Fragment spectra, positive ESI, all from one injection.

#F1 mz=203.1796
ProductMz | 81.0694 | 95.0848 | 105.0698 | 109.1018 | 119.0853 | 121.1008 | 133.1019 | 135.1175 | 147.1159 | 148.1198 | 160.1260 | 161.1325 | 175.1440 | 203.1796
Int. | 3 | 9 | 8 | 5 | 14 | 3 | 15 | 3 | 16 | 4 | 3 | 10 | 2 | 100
label | C6H9+ | C7H11+ | C8H9+ | C8H13+ | C9H11+ | C9H13+ | C10H13+ | C10H15+ | C11H15+ | - | - | C12H17+ | - | C15H23+ (precursor)
What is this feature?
Composition C15H23+; not identified further. Retention 8.0 min.

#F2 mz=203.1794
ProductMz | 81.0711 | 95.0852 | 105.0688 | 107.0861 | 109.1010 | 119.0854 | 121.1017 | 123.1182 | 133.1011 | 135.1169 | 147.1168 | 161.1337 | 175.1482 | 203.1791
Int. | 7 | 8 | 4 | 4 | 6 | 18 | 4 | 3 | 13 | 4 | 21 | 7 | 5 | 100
label | C6H9+ | C7H11+ | C8H9+ | C8H11+ | C8H13+ | C9H11+ | C9H13+ | - | C10H13+ | C10H15+ | C11H15+ | C12H17+ | C13H19+ | C15H23+ (precursor)
Identity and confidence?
Composition C15H23+; not identified further. Retention 8.0 min.

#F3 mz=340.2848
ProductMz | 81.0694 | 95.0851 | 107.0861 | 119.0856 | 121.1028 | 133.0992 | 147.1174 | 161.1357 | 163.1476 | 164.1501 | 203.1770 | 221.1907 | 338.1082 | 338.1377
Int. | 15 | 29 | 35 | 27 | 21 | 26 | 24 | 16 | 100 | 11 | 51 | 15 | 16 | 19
label | C6H9+ | C7H11+ | C8H11+ | C9H11+ | - | - | C11H15+ | - | C12H19+ | - | - | C15H25O+ | - | -
Which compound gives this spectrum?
Composition C20H38NO3+; not identified further. Retention 8.0 min.

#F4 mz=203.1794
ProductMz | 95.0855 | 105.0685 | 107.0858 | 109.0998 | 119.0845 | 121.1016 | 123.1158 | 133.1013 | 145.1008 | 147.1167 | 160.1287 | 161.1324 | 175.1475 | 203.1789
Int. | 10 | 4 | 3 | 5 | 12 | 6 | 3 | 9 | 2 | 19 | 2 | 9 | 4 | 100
label | C7H11+ | C8H9+ | C8H11+ | C8H13+ | C9H11+ | C9H13+ | C9H15+ | C10H13+ | C11H13+ | C11H15+ | - | C12H17+ | C13H19+ | C15H23+ (precursor)
What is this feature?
Composition C15H23+; not identified further. Retention 8.0 min.

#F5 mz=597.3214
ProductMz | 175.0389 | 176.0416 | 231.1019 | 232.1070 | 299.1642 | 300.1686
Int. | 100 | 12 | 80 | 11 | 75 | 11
label | C10H7O3+ | - | C14H15O3+ | - | C19H23O3+ | -
Best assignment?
Composition C38H45O6+; not identified further. Retention 8.1 min.

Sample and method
Sample origin: Citrus sinensis
Acquired on: maXis 4G
Preparation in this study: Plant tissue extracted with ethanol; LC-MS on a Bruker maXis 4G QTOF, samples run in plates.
Health: Non-Survivor
Material: Roots
Genotype: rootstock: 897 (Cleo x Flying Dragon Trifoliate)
Strain: Ruby Red
Hlb disease rating: 1
Title: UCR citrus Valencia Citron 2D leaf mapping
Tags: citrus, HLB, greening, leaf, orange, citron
